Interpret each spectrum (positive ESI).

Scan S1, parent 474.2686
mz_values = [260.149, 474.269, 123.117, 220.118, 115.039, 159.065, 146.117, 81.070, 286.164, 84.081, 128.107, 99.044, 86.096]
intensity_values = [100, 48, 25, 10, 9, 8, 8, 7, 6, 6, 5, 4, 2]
Ion C23H40NO9+, likely [M+H]+ of C23H39NO9; structure open. Likely class: Carboxylic acids and derivatives. Estimated probability 0.94. RT = 2.7 min.
Peak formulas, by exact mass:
81.070 C6H9+
84.081 C5H10N+
115.039 C5H7O3+
123.117 C9H15+
128.107 C7H14NO+
146.117 C7H16NO2+
159.065 C7H11O4+
220.118 C9H18NO5+
260.149 C12H22NO5+
286.164 C14H24NO5+
474.269 C23H40NO9+ (precursor)
Candidates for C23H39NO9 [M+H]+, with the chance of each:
COC(=O)CCC(=O)OCCOCCN1C(C)(C)CC(OC(=O)CCC(=O)OC)CC1(C)C (in silico): 0.22
other: 0.78

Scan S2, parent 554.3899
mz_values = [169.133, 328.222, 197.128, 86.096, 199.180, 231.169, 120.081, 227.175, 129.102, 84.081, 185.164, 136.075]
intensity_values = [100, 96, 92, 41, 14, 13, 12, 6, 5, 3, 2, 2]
Ion C28H52N5O6+, likely [M+H]+ of C28H51N5O6; structure open. Likely class: Polypeptides. Estimated probability 0.99. RT = 2.8 min.
Peak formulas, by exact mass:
86.096 C5H12N+
120.081 C8H10N+
129.102 C6H13N2O+
169.133 C9H17N2O+
197.128 C10H17N2O2+
199.180 C11H23N2O+
227.175 C12H23N2O2+
231.169 C11H23N2O3+
328.222 C16H30N3O4+

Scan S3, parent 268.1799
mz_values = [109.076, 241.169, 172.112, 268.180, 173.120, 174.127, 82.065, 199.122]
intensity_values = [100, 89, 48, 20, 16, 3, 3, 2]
Ion formula C17H22N3+; adduct and structure open. Estimated probability 0.99. RT = 2.2 min.
Peak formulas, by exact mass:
109.076 C6H9N2+
172.112 C12H14N+ loss of C5H8N2
173.120 C12H15N+•
241.169 C16H21N2+ loss of HCN
268.180 C17H22N3+ (precursor)

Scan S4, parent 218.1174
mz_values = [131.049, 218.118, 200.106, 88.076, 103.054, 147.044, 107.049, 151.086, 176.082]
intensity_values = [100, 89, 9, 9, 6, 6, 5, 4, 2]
Ion formula C13H16NO2+; adduct and structure open. Estimated probability 1.00. RT = 2.6 min.
Peak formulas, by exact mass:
88.076 C4H10NO+
103.054 C8H7+
107.049 C7H7O+
131.049 C9H7O+ loss of C4H9NO
147.044 C9H7O2+ loss of C4H9N
200.106 C13H14NO+ loss of H2O
218.118 C13H16NO2+ (precursor)

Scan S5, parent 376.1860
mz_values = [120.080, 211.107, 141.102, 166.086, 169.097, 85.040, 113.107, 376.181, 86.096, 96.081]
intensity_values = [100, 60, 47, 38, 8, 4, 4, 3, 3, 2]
Ion C19H26N3O5+, likely [M+H]+ of C19H25N3O5; structure open. Likely class: Carboxylic acids and derivatives. Estimated probability 0.98. RT = 2.7 min.
Peak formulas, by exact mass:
85.040 C3H5N2O+
113.107 C6H13N2+
120.080 C8H10N+
141.102 C7H13N2O+
166.086 C9H12NO2+
169.097 C8H13N2O2+
211.107 C10H15N2O3+
Candidates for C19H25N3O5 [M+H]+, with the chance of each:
CC(C)CC1NC(=O)C(CC(=O)NC(Cc2ccccc2)C(=O)O)NC1=O (in silico): 0.22
other: 0.78

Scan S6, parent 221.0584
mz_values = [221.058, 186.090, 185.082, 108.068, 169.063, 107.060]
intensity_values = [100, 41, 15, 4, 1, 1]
Ion C10H10ClN4+, likely [M+H]+ of C10H9ClN4; structure open. Estimated probability 0.98. RT = 2.3 min.
Peak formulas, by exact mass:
185.082 C10H9N4+ loss of HCl
186.090 C10H10N4+•
221.058 C10H10ClN4+ (precursor)
Candidates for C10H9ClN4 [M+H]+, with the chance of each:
4-N-(6-chloropyridazin-3-yl)benzene-1,4-diamine, Nc1ccc(Nc2ccc(Cl)nn2)cc1: 0.23
4-N-(5-chloropyrimidin-2-yl)benzene-1,4-diamine, Nc1ccc(Nc2ncc(Cl)cn2)cc1: 0.04
Nc1ccc(Nc2nccc(Cl)n2)cc1 (in silico): 0.03
other: 0.70

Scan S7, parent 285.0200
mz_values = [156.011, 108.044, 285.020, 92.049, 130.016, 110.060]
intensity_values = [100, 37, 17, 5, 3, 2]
Level 2: Sulfachloropyridazine | C10H9ClN4O2S | [M+H]+ | Nc1ccc(S(=O)(=O)Nc2ccc(Cl)nn2)cc1. Class: Benzenoids > Benzene and substituted derivatives. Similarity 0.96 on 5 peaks. RT = 2.4 min.
Peak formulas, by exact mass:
92.049 C6H6N+ (*c1ccc(N)cc1)
108.044 C6H6NO+
110.060 C6H8NO+
130.016 C4H5ClN3+ (*Nc1ccc(Cl)nn1)
156.011 C6H6NO2S+ (*S(=O)(=O)c1ccc(N)cc1)
285.020 C10H10ClN4O2S+ (precursor)

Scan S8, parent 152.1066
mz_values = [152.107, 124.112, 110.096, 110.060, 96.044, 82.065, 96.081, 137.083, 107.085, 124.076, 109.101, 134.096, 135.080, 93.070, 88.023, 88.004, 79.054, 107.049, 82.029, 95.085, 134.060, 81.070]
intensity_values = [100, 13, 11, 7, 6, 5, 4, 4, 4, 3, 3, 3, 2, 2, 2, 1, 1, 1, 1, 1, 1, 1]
Ion formula C9H14NO+; adduct and structure open. Estimated probability 0.99. RT = 2.8 min.
Peak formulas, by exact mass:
79.054 C6H7+ loss of C3H7NO
81.070 C6H9+ loss of C3H5NO
82.029 C4H4NO+ loss of C5H10
82.065 C5H8N+ loss of C4H6O
93.070 C7H9+ loss of C2H5NO
95.085 C7H11+ loss of C2H3NO
96.044 C5H6NO+ loss of C4H8
96.081 C6H10N+ loss of C3H4O
107.049 C7H7O+ loss of C2H7N
107.085 C8H11+ loss of CH3NO
109.101 C8H13+ loss of HNCO
110.060 C6H8NO+ loss of C3H6
110.096 C7H12N+ loss of C2H2O
124.076 C7H10NO+ loss of C2H4
124.112 C8H14N+ loss of CO
134.096 C9H12N+ loss of H2O
135.080 C9H11O+ loss of NH3
137.083 C8H11NO+•
152.107 C9H14NO+ (precursor)

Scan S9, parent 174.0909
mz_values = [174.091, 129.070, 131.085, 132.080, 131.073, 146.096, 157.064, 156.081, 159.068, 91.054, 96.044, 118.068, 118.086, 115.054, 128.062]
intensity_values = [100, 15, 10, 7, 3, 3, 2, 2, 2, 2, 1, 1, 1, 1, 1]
Ion C11H12NO+, likely [M+H]+ of C11H11NO; structure open. Estimated probability 0.73. RT = 2.8 min.
Peak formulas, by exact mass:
91.054 C7H7+ loss of C4H5NO
96.044 C5H6NO+ loss of C6H6
115.054 C9H7+ loss of C2H5NO
129.070 C10H9+ loss of CH3NO
131.085 C10H11+ loss of HNCO
132.080 C9H10N+ loss of C2H2O
146.096 C10H12N+ loss of CO
156.081 C11H10N+ loss of H2O
157.064 C11H9O+ loss of NH3
159.068 C10H9NO+•
174.091 C11H12NO+ (precursor)

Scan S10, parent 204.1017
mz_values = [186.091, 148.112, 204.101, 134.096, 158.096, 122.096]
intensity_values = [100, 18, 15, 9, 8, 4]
Ion C12H14NO2+, likely [M+H]+ of C12H13NO2; structure open. Estimated probability 0.86. RT = 2.5 min.
Peak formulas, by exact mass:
134.096 C9H12N+ loss of C3H2O2
148.112 C10H14N+ loss of C2O2
158.096 C11H12N+ loss of CH2O2
186.091 C12H12NO+ loss of H2O
204.101 C12H14NO2+ (precursor)

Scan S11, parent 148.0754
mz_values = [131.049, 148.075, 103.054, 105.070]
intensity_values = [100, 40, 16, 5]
Ion formula C9H10NO+; adduct and structure open. Likely class: Cinnamic acids and derivatives. Estimated probability 1.00. RT = 2.3 min.
Peak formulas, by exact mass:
103.054 C8H7+ loss of CH3NO
105.070 C8H9+ loss of HNCO
131.049 C9H7O+ loss of NH3
148.075 C9H10NO+ (precursor)

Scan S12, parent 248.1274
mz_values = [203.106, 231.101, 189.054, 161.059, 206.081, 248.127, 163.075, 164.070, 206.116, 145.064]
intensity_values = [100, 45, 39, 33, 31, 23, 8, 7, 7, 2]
Ion formula C14H18NO3+; adduct and structure open. Estimated probability 1.00. RT = 2.8 min.
Peak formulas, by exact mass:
161.059 C10H9O2+ loss of C4H9NO
163.075 C10H11O2+ loss of C4H7NO
164.070 C9H10NO2+ loss of C5H8O
189.054 C11H9O3+ loss of C3H9N
203.106 C13H15O2+ loss of CH3NO
206.081 C11H12NO3+ loss of C3H6
206.116 C12H16NO2+ loss of C2H2O
231.101 C14H15O3+ loss of NH3
248.127 C14H18NO3+ (precursor)

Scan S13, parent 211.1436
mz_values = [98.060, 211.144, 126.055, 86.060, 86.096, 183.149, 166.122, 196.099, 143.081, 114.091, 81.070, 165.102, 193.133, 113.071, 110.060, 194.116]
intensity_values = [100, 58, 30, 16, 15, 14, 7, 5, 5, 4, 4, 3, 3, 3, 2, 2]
Ion C11H19N2O2+, likely [M+H]+ of C11H18N2O2; structure open. Estimated probability 0.84. RT = 2.6 min.
Peak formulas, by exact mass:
86.060 C4H8NO+
86.096 C5H12N+
98.060 C5H8NO+
126.055 C6H8NO2+ loss of C5H11N
143.081 C6H11N2O2+ loss of C5H8
166.122 C10H16NO+ loss of CH3NO
183.149 C10H19N2O+ loss of CO
211.144 C11H19N2O2+ (precursor)
Candidates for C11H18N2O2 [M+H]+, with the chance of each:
Cyclo(proline-leucine), CC(C)CC1NC(=O)C2CCCN2C1=O: 0.15
other: 0.85

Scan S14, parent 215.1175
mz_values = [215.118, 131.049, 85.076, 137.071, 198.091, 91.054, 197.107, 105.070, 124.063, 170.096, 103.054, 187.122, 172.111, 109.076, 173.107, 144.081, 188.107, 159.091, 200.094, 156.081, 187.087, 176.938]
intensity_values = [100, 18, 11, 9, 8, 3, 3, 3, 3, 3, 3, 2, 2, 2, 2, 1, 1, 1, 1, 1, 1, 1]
Ion C13H15N2O+, likely [M+H]+ of C13H14N2O; structure open. Estimated probability 0.86. RT = 2.9 min.
Peak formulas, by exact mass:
85.076 C4H9N2+
91.054 C7H7+
103.054 C8H7+
105.070 C8H9+
109.076 C6H9N2+
124.063 C6H8N2O+•
131.049 C9H7O+ loss of C4H8N2
137.071 C7H9N2O+ loss of C6H6
144.081 C10H10N+ loss of C3H5NO
156.081 C11H10N+ loss of C2H5NO
159.091 C10H11N2+ loss of C3H4O
170.096 C12H12N+ loss of CH3NO
172.111 C12H14N+ loss of HNCO
173.107 C11H13N2+ loss of C2H2O
187.087 C11H11N2O+ loss of C2H4
187.122 C12H15N2+ loss of CO
188.107 C12H14NO+ loss of HCN
197.107 C13H13N2+ loss of H2O
198.091 C13H12NO+ loss of NH3
215.118 C13H15N2O+ (precursor)

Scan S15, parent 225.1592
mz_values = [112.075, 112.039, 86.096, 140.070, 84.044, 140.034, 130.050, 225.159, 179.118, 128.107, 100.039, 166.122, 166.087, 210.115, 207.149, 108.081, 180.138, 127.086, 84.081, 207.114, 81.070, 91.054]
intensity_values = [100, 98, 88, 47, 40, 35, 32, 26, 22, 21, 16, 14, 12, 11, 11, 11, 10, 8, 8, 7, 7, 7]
Ion formula C12H21N2O2+; adduct and structure open. Estimated probability 0.99. RT = 2.7 min.
Peak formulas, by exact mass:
81.070 C6H9+
84.044 C4H6NO+
84.081 C5H10N+
86.096 C5H12N+
91.054 C7H7+
100.039 C4H6NO2+
108.081 C7H10N+
112.039 C5H6NO2+
112.075 C6H10NO+
127.086 C6H11N2O+ loss of C6H10O
128.107 C7H14NO+ loss of C5H7NO
140.070 C7H10NO2+ loss of C5H11N
166.087 C9H12NO2+ loss of C3H9N
166.122 C10H16NO+ loss of C2H5NO
179.118 C10H15N2O+ loss of C2H6O
180.138 C11H18NO+ loss of CH3NO
207.149 C12H19N2O+ loss of H2O
225.159 C12H21N2O2+ (precursor)

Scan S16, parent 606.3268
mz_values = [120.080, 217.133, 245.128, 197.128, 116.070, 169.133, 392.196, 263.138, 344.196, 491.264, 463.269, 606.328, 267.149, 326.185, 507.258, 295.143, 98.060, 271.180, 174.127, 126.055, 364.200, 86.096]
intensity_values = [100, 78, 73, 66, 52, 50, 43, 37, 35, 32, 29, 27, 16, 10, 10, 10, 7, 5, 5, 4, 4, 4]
Ion C33H44N5O6+, likely [M+H]+ of C33H43N5O6; structure open. Likely class: Polypeptides. Estimated probability 1.00. RT = 2.8 min.
Peak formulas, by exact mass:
98.060 C5H8NO+
116.070 C5H10NO2+
120.080 C8H10N+
126.055 C6H8NO2+
169.133 C9H17N2O+
174.127 C12H16N+
197.128 C10H17N2O2+
217.133 C13H17N2O+
245.128 C14H17N2O2+
263.138 C14H19N2O3+
267.149 C17H19N2O+
271.180 C17H23N2O+
295.143 C18H19N2O2+
326.185 C19H24N3O2+
344.196 C19H26N3O3+
364.200 C22H26N3O2+
392.196 C23H26N3O3+
463.269 C27H35N4O3+
491.264 C28H35N4O4+
507.258 C28H35N4O5+ loss of C5H9NO
606.328 C33H44N5O6+ (precursor)
Candidates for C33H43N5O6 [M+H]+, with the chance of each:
CC(C)C(N)C(=O)N1CCCC1C(=O)NC(Cc1ccccc1)C(=O)NC(Cc1ccccc1)C(=O)N1CCCC1C(=O)O (in silico): 0.22
other: 0.78

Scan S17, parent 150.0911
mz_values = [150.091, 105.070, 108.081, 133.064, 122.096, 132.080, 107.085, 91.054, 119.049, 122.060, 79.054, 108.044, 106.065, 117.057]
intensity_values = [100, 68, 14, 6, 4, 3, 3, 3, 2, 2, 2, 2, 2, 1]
Ion formula C9H12NO+; adduct and structure open. Estimated probability 1.00. RT = 2.3 min.
Peak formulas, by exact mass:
91.054 C7H7+ loss of C2H5NO
105.070 C8H9+ loss of CH3NO
107.085 C8H11+ loss of HNCO
108.081 C7H10N+ loss of C2H2O
122.096 C8H12N+ loss of CO
132.080 C9H10N+ loss of H2O
133.064 C9H9O+ loss of NH3
150.091 C9H12NO+ (precursor)

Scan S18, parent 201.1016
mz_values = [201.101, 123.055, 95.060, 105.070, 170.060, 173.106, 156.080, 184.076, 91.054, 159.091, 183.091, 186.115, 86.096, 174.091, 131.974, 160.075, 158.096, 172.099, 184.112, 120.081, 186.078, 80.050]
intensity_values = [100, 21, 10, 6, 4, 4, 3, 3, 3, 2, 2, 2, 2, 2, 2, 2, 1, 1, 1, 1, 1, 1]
Ion formula C12H13N2O+; adduct and structure open. Estimated probability 0.99. RT = 2.6 min.
Peak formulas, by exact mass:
91.054 C7H7+
95.060 C5H7N2+
105.070 C8H9+ loss of C4H4N2O
123.055 C6H7N2O+ loss of C6H6
156.080 C11H10N+ loss of CH3NO
158.096 C11H12N+ loss of HNCO
159.091 C10H11N2+ loss of C2H2O
160.075 C10H10NO+ loss of C2H3N
170.060 C11H8NO+ loss of CH5N
173.106 C11H13N2+ loss of CO
174.091 C11H12NO+ loss of HCN
183.091 C12H11N2+ loss of H2O
184.076 C12H10NO+ loss of NH3
201.101 C12H13N2O+ (precursor)

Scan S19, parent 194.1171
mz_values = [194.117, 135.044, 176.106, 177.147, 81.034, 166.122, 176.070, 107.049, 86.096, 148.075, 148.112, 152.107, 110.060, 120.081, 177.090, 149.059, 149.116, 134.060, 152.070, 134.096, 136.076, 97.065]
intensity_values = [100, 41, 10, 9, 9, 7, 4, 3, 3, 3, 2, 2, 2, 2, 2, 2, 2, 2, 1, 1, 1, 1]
Ion C11H16NO2+, likely [M+H]+ of C11H15NO2; structure open. Estimated probability 0.84. RT = 2.5 min.
Peak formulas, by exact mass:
81.034 C5H5O+
86.096 C5H12N+
107.049 C7H7O+ loss of C4H9NO
110.060 C6H8NO+ loss of C5H8O
120.081 C8H10N+ loss of C3H6O2
135.044 C8H7O2+ loss of C3H9N
148.075 C9H10NO+ loss of C2H6O
148.112 C10H14N+ loss of CH2O2
149.059 C9H9O2+ loss of C2H7N
152.107 C9H14NO+ loss of C2H2O
166.122 C10H16NO+ loss of CO
176.106 C11H14NO+ loss of H2O
177.090 C11H13O2+ loss of NH3
194.117 C11H16NO2+ (precursor)
Candidates, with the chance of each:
2-(furan-2-ylmethylamino)-4-methylpentanoic acid, CC(C)CC(NCc1ccco1)C(=O)O as [M+H-H2O]+: 0.06
2-phenyl-2-(propylamino)acetic acid, CCCNC(C(=O)O)c1ccccc1 as [M+H]+: 0.05
other: 0.89

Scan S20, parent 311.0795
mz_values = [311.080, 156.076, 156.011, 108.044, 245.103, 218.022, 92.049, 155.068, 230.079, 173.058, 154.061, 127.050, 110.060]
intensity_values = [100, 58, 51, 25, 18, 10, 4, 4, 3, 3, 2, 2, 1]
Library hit: Sulfadimethoxine; C12H14N4O4S; [M+H]+; COc1cc(NS(=O)(=O)c2ccc(N)cc2)nc(OC)n1. Compound class: Benzene and substituted derivatives. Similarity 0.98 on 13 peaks. RT = 2.9 min.
Peak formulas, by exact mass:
92.049 C6H6N+ (*c1ccc(N)cc1)
108.044 C6H6NO+
110.060 C6H8NO+
127.050 C5H7N2O2+
154.061 C6H8N3O2+ (*Nc1cc(OC)nc(OC)n1)
156.011 C6H6NO2S+ (*S(=O)(=O)c1ccc(N)cc1)
156.076 C6H10N3O2+ (*Nc1cc(OC)nc(OC)n1)
218.022 C6H8N3O4S+ (*S(=O)(=O)Nc1cc(OC)nc(OC)n1)
245.103 C12H13N4O2+ loss of H2O2S
311.080 C12H15N4O4S+ (precursor)

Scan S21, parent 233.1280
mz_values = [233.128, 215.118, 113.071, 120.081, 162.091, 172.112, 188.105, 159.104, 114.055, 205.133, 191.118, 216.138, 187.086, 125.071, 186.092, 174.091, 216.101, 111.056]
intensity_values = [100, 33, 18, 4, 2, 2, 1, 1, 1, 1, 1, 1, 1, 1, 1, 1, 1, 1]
Ion C13H17N2O2+, likely [M+H]+ of C13H16N2O2; structure open. Estimated probability 0.73. RT = 2.6 min.
Peak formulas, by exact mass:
113.071 C5H9N2O+
120.081 C8H10N+
162.091 C10H12NO+ loss of C3H5NO
172.112 C12H14N+ loss of CH3NO2
215.118 C13H15N2O+ loss of H2O
233.128 C13H17N2O2+ (precursor)

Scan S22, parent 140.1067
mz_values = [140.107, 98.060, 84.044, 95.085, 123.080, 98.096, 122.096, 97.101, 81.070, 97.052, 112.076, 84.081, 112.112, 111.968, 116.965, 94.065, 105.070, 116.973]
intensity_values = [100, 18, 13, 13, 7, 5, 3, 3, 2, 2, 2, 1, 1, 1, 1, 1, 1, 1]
Ion formula C8H14NO+; adduct and structure open. Estimated probability 1.00. RT = 2.4 min.
Peak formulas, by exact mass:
81.070 C6H9+ loss of C2H5NO
84.044 C4H6NO+ loss of C4H8
84.081 C5H10N+ loss of C3H4O
94.065 C6H8N+ loss of C2H6O
95.085 C7H11+ loss of CH3NO
97.101 C7H13+ loss of HNCO
98.060 C5H8NO+ loss of C3H6
98.096 C6H12N+ loss of C2H2O
105.070 C8H9+ loss of H2O + NH3
112.076 C6H10NO+ loss of C2H4
112.112 C7H14N+ loss of CO
122.096 C8H12N+ loss of H2O
123.080 C8H11O+ loss of NH3
140.107 C8H14NO+ (precursor)

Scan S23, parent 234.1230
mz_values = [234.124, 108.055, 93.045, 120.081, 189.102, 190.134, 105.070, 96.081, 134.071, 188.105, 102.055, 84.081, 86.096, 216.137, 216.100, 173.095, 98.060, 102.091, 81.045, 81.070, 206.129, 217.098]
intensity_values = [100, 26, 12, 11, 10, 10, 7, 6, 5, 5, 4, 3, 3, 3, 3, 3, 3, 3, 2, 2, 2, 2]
Ion formula C12H16N3O2+; adduct and structure open. Estimated probability 0.98. RT = 2.8 min.
Peak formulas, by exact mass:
81.045 C4H5N2+
81.070 C6H9+
84.081 C5H10N+
86.096 C5H12N+
93.045 C5H5N2+
96.081 C6H10N+
98.060 C5H8NO+
102.055 C4H8NO2+
102.091 C5H12NO+
105.070 C8H9+
108.055 C5H6N3+
120.081 C8H10N+
134.071 C7H8N3+
173.095 C10H11N3+•
189.102 C11H13N2O+ loss of CH3NO
190.134 C11H16N3+ loss of CO2
206.129 C11H16N3O+ loss of CO
234.124 C12H16N3O2+ (precursor)

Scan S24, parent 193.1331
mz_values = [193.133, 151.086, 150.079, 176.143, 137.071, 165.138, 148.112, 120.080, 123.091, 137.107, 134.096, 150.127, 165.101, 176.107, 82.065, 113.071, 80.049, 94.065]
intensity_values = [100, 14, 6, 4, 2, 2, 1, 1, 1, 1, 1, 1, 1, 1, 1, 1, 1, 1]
Ion C11H17N2O+, likely [M+H]+ of C11H16N2O; structure open. Estimated probability 0.86. RT = 2.5 min.
Peak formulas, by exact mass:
80.049 C5H6N+
82.065 C5H8N+
113.071 C5H9N2O+ loss of C6H8
120.080 C8H10N+ loss of C3H7NO
123.091 C7H11N2+ loss of C4H6O
134.096 C9H12N+ loss of C2H5NO
137.071 C7H9N2O+ loss of C4H8
137.107 C8H13N2+ loss of C3H4O
148.112 C10H14N+ loss of CH3NO
150.079 C8H10N2O+•
150.127 C10H16N+ loss of HNCO
151.086 C8H11N2O+ loss of C3H6
165.101 C9H13N2O+ loss of C2H4
165.138 C10H17N2+ loss of CO
176.107 C11H14NO+ loss of NH3
193.133 C11H17N2O+ (precursor)
Candidates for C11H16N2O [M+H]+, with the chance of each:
Le-pyrrolopyrazine B, CC(C)Cc1ncc2n(c1=O)CCC2: 0.20
3-propan-2-yl-3,4,6,7-tetrahydro-1H-quinoxalin-2-one, CC(C)C1NC2=CCCC=C2NC1=O: 0.03
other: 0.77

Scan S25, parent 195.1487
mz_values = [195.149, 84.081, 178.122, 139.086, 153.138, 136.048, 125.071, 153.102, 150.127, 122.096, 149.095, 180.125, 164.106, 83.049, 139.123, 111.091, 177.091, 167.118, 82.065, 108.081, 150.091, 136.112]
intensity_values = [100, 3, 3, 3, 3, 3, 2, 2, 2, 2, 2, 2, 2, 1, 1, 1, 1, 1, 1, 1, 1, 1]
Ion formula C11H19N2O+; adduct and structure open. Estimated probability 0.99. RT = 2.7 min.
Peak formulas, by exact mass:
82.065 C5H8N+
83.049 C5H7O+
84.081 C5H10N+
108.081 C7H10N+ loss of C4H9NO
111.091 C6H11N2+ loss of C5H8O
122.096 C8H12N+ loss of C3H7NO
125.071 C6H9N2O+ loss of C5H10
136.112 C9H14N+ loss of C2H5NO
139.086 C7H11N2O+ loss of C4H8
139.123 C8H15N2+ loss of C3H4O
149.095 C10H13O+ loss of CH6N2
150.091 C9H12NO+ loss of C2H7N
150.127 C10H16N+ loss of CH3NO
153.102 C8H13N2O+ loss of C3H6
153.138 C9H17N2+ loss of C2H2O
164.106 C10H14NO+ loss of CH5N
167.118 C9H15N2O+ loss of C2H4
178.122 C11H16NO+ loss of NH3
180.125 C10H16N2O+•
195.149 C11H19N2O+ (precursor)

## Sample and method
Source: Homo sapiens
Acquired on: Q Exactive
Material: tooth powder
Method: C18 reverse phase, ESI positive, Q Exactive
Extract: methanol-water (1:1)
Clinical group: no disease reported
Dataset: phase2 1000 teeth
